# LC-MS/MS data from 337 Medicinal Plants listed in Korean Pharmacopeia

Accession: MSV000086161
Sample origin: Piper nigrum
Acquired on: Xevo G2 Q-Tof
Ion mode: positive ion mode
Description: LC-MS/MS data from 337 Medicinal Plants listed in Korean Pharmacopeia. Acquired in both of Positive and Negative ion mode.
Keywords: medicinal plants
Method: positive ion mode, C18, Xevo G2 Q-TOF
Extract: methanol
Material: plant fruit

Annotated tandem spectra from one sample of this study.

{"Title": 1, "RtSeconds": 308, "SelectedIonMz": 314.1394, "ChargeState": "1+", "mz_values": [103.051,103.058,117.033,118.039,121.066,122.070,134.036,145.030,146.035,149.061,177.055,178.054,178.065], "intensity_values": [6,15,65,5,96,14,9,100,8,13,53,4,5], "annotation": ["","","C8H5O+","","C8H9O+ from *CCc1ccc(O)cc1","","","C9H5O2+","","C9H9O2+ from *C=Cc1ccc(O)c(OC)c1","C10H9O3+","",""]}
Assignment: Putatively feruloyltyramine (C18H19NO4, [M+H]+): COc1cc(C=CC(O)=NCCc2ccc(O)cc2)ccc1O. Compound class: Benzenoids / Phenols.

{"Title": 2, "RtSeconds": 362, "SelectedIonMz": 262.1452, "ChargeState": "1+", "mz_values": [101.955,107.039,112.076,117.034,118.043,140.965,145.029,145.064,146.029,149.059,150.061,163.041,177.057,178.056,178.064], "intensity_values": [4,3,6,58,7,5,100,3,12,10,5,4,31,9,4], "annotation": ["","","C6H10NO+","C8H5O+","","","C9H5O2+","","","","","","C10H9O3+ (loss of C5H11N)","",""]}
Assignment: Ion formula C15H20NO3+; adduct and structure open. Likely class: Cinnamic acids and derivatives.

{"Title": 3, "RtSeconds": 403, "SelectedIonMz": 290.1764, "ChargeState": "1+", "mz_values": [112.078,122.030,122.037,137.061,138.063,138.094], "intensity_values": [3,3,13,100,7,22], "annotation": ["","","","C8H9O2+","","C8H12NO+"]}
Assignment: Ion formula C17H24NO3+; adduct and structure open. Likely class: Phenols.

{"Title": 4, "RtSeconds": 403, "SelectedIonMz": 258.1501, "ChargeState": "1+", "mz_values": [107.049,112.075,115.051,115.057,116.060,117.071,118.074,127.055,128.064,131.047,131.055,144.058,145.065,146.069,150.090,151.099,152.111,173.060,174.064], "intensity_values": [23,4,18,13,4,46,4,38,5,11,7,5,88,8,3,8,3,100,10], "annotation": ["C7H7O+","","","","","C9H9+","","C10H7+","","","","","C10H9O+","","","","","C11H9O2+ (loss of C5H11N)",""]}
Assignment: Ion formula C16H20NO2+; adduct and structure open.

{"Title": 5, "RtSeconds": 431, "SelectedIonMz": 338.1391, "ChargeState": "1+", "mz_values": [103.055,115.050,115.058,116.051,116.059,117.071,121.066,135.044,143.047,143.052,144.055,145.063,159.041,171.040,171.051,172.047,173.034,173.059,201.058,241.091,273.145,301.114], "intensity_values": [21,37,73,8,21,12,80,100,21,59,7,20,6,31,11,10,7,10,86,6,6,5], "annotation": ["C8H7+","","","","","C9H9+","C8H9O+","C8H7O2+","","","","","","","","","","","","","",""]}
Assignment: Ion formula C20H20NO4+; adduct and structure open. Likely class: Benzodioxoles.

{"Title": 6, "RtSeconds": 441, "SelectedIonMz": 288.1598, "ChargeState": "1+", "mz_values": [115.055,116.058,122.039,132.059,133.062,137.060,138.056,143.051,144.058,146.032,147.079,160.054,160.064,161.053,161.067,165.061,171.044,171.051,175.073,175.081,188.048,203.070], "intensity_values": [100,16,20,23,6,87,9,52,10,9,7,41,8,7,11,6,15,13,13,12,17,88], "annotation": ["C9H7+","","","","","C8H9O2+","C7H8NO2+","C10H7O+","","","","","","","","","C11H7O2+","","","","","C12H11O3+ (loss of C5H11N)"]}
Assignment: Ion formula C17H22NO3+; adduct and structure open. Likely class: Phenols.

{"Title": 7, "RtSeconds": 459, "SelectedIonMz": 216.1396, "ChargeState": "1+", "mz_values": [103.054,104.056,131.050,132.051,216.142], "intensity_values": [100,8,100,10,4], "annotation": ["C8H7+","","C9H7O+ (loss of C5H11N)","",""]}
Assignment: Ion formula C14H18NO+; adduct and structure open. Likely class: Cinnamic acids and derivatives.

{"Title": 8, "RtSeconds": 460, "SelectedIonMz": 318.1343, "ChargeState": "1+", "mz_values": [119.058,131.044,149.024,149.058,150.028,159.046,163.048,169.109,175.043,177.053,178.057,205.051,206.050,258.097,289.086], "intensity_values": [3,4,100,6,5,12,5,6,6,21,3,48,6,5,3], "annotation": ["","","C8H5O3+","","","C10H7O2+","","","","","","C11H9O4+","","",""]}
Assignment: Ion formula C17H20NO5+; adduct and structure open. This ion alone may not settle the call.

{"Title": 9, "RtSeconds": 464, "SelectedIonMz": 300.1234, "ChargeState": "1+", "mz_values": [101.038,112.085,129.033,129.040,130.041,131.054,157.029,159.047,185.019,187.041,188.041,188.050,215.029,215.036,216.038,229.023], "intensity_values": [13,3,7,7,5,13,58,4,6,88,6,7,50,100,23,3], "annotation": ["C8H5+","","C9H5O+","","","","","","","C11H7O3+","","","","C12H7O4+ (loss of C5H11N)","",""]}
Assignment: Ion formula C17H18NO4+; adduct and structure open.

{"Title": 10, "RtSeconds": 468, "SelectedIonMz": 330.1709, "ChargeState": "1+", "mz_values": [103.056,129.066,131.052,131.086,135.045,136.052,141.068,145.028,145.060,146.032,149.024,149.033,153.082,154.124,170.071,173.062,175.042,192.998,199.077,217.092,242.977,277.023], "intensity_values": [25,12,12,12,31,20,11,31,13,13,100,23,12,16,11,24,14,17,11,16,14,22], "annotation": ["C8H7+","","","C10H11+","C8H7O2+","","","","","","C8H5O3+","","","C9H16NO+","","C11H9O2+","C10H7O3+","","C13H11O2+","","",""]}
Assignment: Ion formula C19H24NO4+; adduct and structure open.

{"Title": 11, "RtSeconds": 481, "SelectedIonMz": 201.0559, "ChargeState": "1+", "mz_values": [115.055,116.058,143.050,171.045], "intensity_values": [100,11,11,4], "annotation": ["C9H7+ (loss of C3H2O3)","","C10H7O+ (loss of C2H2O2)","C11H7O2+ (loss of CH2O)"]}
Assignment: Ion formula C12H9O3+; adduct and structure open. Likely class: Benzodioxoles.
Chance of each structure: Piperic Acid, O=C(O)C=CC=Cc1ccc2c(c1)OCO2 as [M+H-H2O]+, p=0.30; 4-(1,3-benzodioxol-5-ylmethylidene)cyclobut-2-en-1-one, O=C1C=CC1=Cc1ccc2c(c1)OCO2 as [M+H]+, p=0.03; something else, p=0.67

{"Title": 12, "RtSeconds": 488, "SelectedIonMz": 342.2068, "ChargeState": "1+", "mz_values": [103.055,112.075,112.082,117.069,131.051,132.051,133.067,135.044,135.052,145.065,145.073,149.018,149.028,154.117,159.042,161.060,168.141,173.063,185.057,187.079,197.061,199.088], "intensity_values": [30,35,14,7,93,12,12,34,12,14,11,8,8,8,10,100,36,12,7,16,7,7], "annotation": ["C8H7+","C6H10NO+","","","C9H7O+","","C9H9O+","C8H7O2+","","C10H9O+","","","","","","C10H9O2+","","","","","C13H9O2+",""]}
Assignment: Ion formula C21H28NO3+; adduct and structure open. Likely class: Benzodioxoles.

{"Title": 13, "RtSeconds": 489, "SelectedIonMz": 274.1447, "ChargeState": "1+", "mz_values": [105.034,115.055,116.059,117.073,135.045,136.047,143.051,145.065,150.057,159.045,171.046,173.058,201.053,201.062,202.063], "intensity_values": [4,81,5,5,100,7,40,4,5,7,20,5,18,13,4], "annotation": ["C7H5O+","C9H7+","","","C8H7O2+","","C10H7O+","C10H9O+","C8H8NO2+","C10H7O2+","C11H7O2+","","","",""]}
Assignment: C16H19NO3, seen as [M+H]+. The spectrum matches Piperlonguminine, CC(C)CNC(=O)C=CC=Cc1ccc2c(c1)OCO2 (MSI level 2). (Benzodioxoles)

{"Title": 14, "RtSeconds": 499, "SelectedIonMz": 288.1614, "ChargeState": "1+", "mz_values": [115.055,116.058,135.045,136.049,138.092,143.050,144.053,172.048,201.056,202.059,288.161], "intensity_values": [11,11,100,13,27,5,7,5,5,12,4], "annotation": ["","","C8H7O2+","","C8H12NO+","","","","","","precursor"]}
Assignment: Formula C17H21NO3, ion [M+H]+. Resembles Piperanine (O=C(C=CCCc1ccc2c(c1)OCO2)N1CCCCC1) but not peak for peak; possibly an isomer. Compound class: Organoheterocyclic compounds > Benzodioxoles.

{"Title": 15, "RtSeconds": 561, "SelectedIonMz": 314.1766, "ChargeState": "1+", "mz_values": [103.055,104.057,112.076,131.050,132.053,135.045,138.092,141.070,142.074,161.061,169.062,170.070], "intensity_values": [54,5,7,100,12,9,21,9,13,16,4,10], "annotation": ["C8H7+","","C6H10NO+","C9H7O+","","C8H7O2+","C8H12NO+","C11H9+","","C10H9O2+","",""]}
Assignment: Ion formula C19H24NO3+; adduct and structure open. Likely class: Benzodioxoles.

{"Title": 16, "RtSeconds": 565, "SelectedIonMz": 227.0712, "ChargeState": "1+", "mz_values": [115.054,116.058,141.071,142.074,169.066,170.069,197.061], "intensity_values": [48,5,100,13,29,4,4], "annotation": ["C9H7+","","C11H9+ (loss of C3H2O3)","","C12H9O+ (loss of C2H2O2)","","C13H9O2+ (loss of CH2O)"]}
Assignment: Ion formula C14H11O3+; adduct and structure open.

{"Title": 17, "RtSeconds": 587, "SelectedIonMz": 316.1917, "ChargeState": "1+", "mz_values": [112.077,135.045,136.049,154.125,155.086], "intensity_values": [11,100,10,3,4], "annotation": ["C6H10NO+","C8H7O2+","","","C12H11+"]}
Assignment: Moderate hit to piperettine, O=C(CCCCC=Cc1ccc2c(c1)OCO2)N1CCCCC1; C19H25NO3 as [M+H]+. The formula is firmer than the structure. Compound class: Benzodioxoles.

{"Title": 18, "RtSeconds": 587, "SelectedIonMz": 328.1901, "ChargeState": "1+", "mz_values": [103.055,104.056,129.069,131.050,132.054,135.044,152.110,161.064,229.121,328.191], "intensity_values": [67,3,5,100,16,36,6,26,5,4], "annotation": ["C8H7+","","C10H9+","C9H7O+","","C8H7O2+","","","","precursor"]}
Assignment: Ion formula C20H26NO3+; adduct and structure open. Likely class: Benzodioxoles.

{"Title": 19, "RtSeconds": 589, "SelectedIonMz": 571.2778, "ChargeState": "1+", "mz_values": [112.076,113.078,115.054,133.030,135.045,143.051,149.023,164.103,171.043,175.041,190.120,190.128,201.055,202.059,218.118,286.144,287.150,301.094,303.206,331.099,444.178,444.193], "intensity_values": [100,4,7,4,14,11,4,4,8,4,6,5,99,15,4,17,7,5,4,4,9,4], "annotation": ["C6H10NO+","","C9H7+","","C8H7O2+","C10H7O+","","","","C10H7O3+","","","C12H9O3+","","","C17H20NO3+","","","","C21H15O4+","",""]}
Assignment: Ion formula C34H39N2O6+; adduct and structure open. Likely class: Benzodioxoles.
Chance of each structure for C17H19NO3 [2M+H]+: Piperine, O=C(C=CC=Cc1ccc2c(c1)OCO2)N1CCCCC1, p=0.30; O=C(C=CC=Cc1ccc2c(c1)COO2)N1CCCCC1, p=0.05; O=C(C=CC=Cc1cccc2c1OCO2)N1CCCCC1, p=0.04; something else, p=0.61

{"Title": 20, "RtSeconds": 596, "SelectedIonMz": 286.1436, "ChargeState": "1+", "mz_values": [103.054,112.078,115.056,116.057,135.045,136.048,137.053,143.049,144.051,145.060,151.101,159.050,160.048,168.095,171.045,173.067,176.988,201.058,202.060], "intensity_values": [3,8,100,8,46,3,4,45,11,10,5,9,5,4,31,8,3,81,16], "annotation": ["C8H7+","C6H10NO+","C9H7+","","C8H7O2+","","","C10H7O+","","","","","","","C11H7O2+","","","",""]}
Assignment: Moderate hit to Piperine, O=C(C=CC=Cc1ccc2c(c1)OCO2)N1CCCCC1; C17H19NO3 as [M+H]+. The formula is firmer than the structure. Belongs to Alkaloids and derivatives.

{"Title": 21, "RtSeconds": 608, "SelectedIonMz": 330.2064, "ChargeState": "1+", "mz_values": [103.054,129.073,131.049,133.066,135.045,136.047,145.068,149.061,157.066,158.069,161.061,162.065,171.079,171.119,173.062,187.076,199.112,229.124,230.131], "intensity_values": [5,5,19,6,100,13,4,5,13,4,37,4,6,8,7,12,22,47,11], "annotation": ["C8H7+","","C9H7O+","C9H9O+","C8H7O2+","","","C9H9O2+","C11H9O+","","C10H9O2+","","","C13H15+","C11H9O2+","C12H11O2+","C14H15O+","C15H17O2+",""]}
Assignment: Ion formula C20H28NO3+; adduct and structure open. Likely class: Benzodioxoles.

{"Title": 22, "RtSeconds": 630, "SelectedIonMz": 286.1433, "ChargeState": "1+", "mz_values": [105.038,112.076,115.055,116.059,117.069,135.040,135.045,142.999,143.050,144.050,159.041,159.051,160.042,163.086,171.034,171.047,173.039,173.061,173.075,201.055,202.066,202.077], "intensity_values": [5,5,100,12,15,21,38,4,40,10,11,8,3,4,9,18,3,5,3,49,5,4], "annotation": ["","C6H10NO+","C9H7+","","","","C8H7O2+","","C10H7O+","","","","","","","","","C11H9O2+","","C12H9O3+ (loss of C5H11N)","C15H8N+ (loss of C2H12O3)",""]}
Assignment: Ion formula C17H20NO3+; adduct and structure open. Likely class: Benzodioxoles.

{"Title": 23, "RtSeconds": 642, "SelectedIonMz": 342.2069, "ChargeState": "1+", "mz_values": [103.055,112.076,129.069,131.049,135.045,136.048,138.092,145.064,157.067,161.060,173.063,187.076,199.113,229.123,230.129,342.205], "intensity_values": [7,12,6,21,100,10,12,4,5,22,4,6,13,28,4,4], "annotation": ["C8H7+","C6H10NO+ from *C(=O)N1CCCCC1","","","C8H7O2+","","C8H12NO+ from *C=CC(=O)N1CCCCC1","","C11H9O+","C10H9O2+ from *CC=Cc1ccc2c(c1)OCO2","","C12H11O2+","C14H15O+","C15H17O2+ from *C=CCCCCC=Cc1ccc2c(c1)OCO2","","precursor"]}
Assignment: C21H27NO3, seen as [M+H]+. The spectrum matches Pipernonaline, C(=CC(=O)N1CCCCC1)CCCCC=Cc1ccc2c(c1)OCO2 (MSI level 2). (Organoheterocyclic compounds > Benzodioxoles)

{"Title": 24, "RtSeconds": 647, "SelectedIonMz": 312.1584, "ChargeState": "1+", "mz_values": [103.052,112.075,115.054,131.045,131.052,138.093,141.070,142.067,142.073,169.066,170.069,197.059,197.072,199.074,227.067], "intensity_values": [14,9,17,7,9,3,100,6,15,79,14,19,4,5,7], "annotation": ["","C6H10NO+","C9H7+","","","","C11H9+","C10H8N+","","C12H9O+","","C13H9O2+","","",""]}
Assignment: Ion formula C19H22NO3+; adduct and structure open. Likely class: Benzodioxoles.

{"Title": 25, "RtSeconds": 648, "SelectedIonMz": 354.2062, "ChargeState": "1+", "mz_values": [103.053,105.070,117.072,126.091,128.064,129.072,131.050,131.091,132.048,132.056,135.025,135.046,136.049,149.028,161.060,173.062], "intensity_values": [9,6,3,3,3,7,21,3,5,5,3,100,10,3,4,5], "annotation": ["","C8H9+","","","","C10H9+","C9H7O+","","","","","C8H7O2+","","","C10H9O2+","C11H9O2+"]}
Assignment: Ion formula C22H28NO3+; adduct and structure open. Likely class: Benzodioxoles.
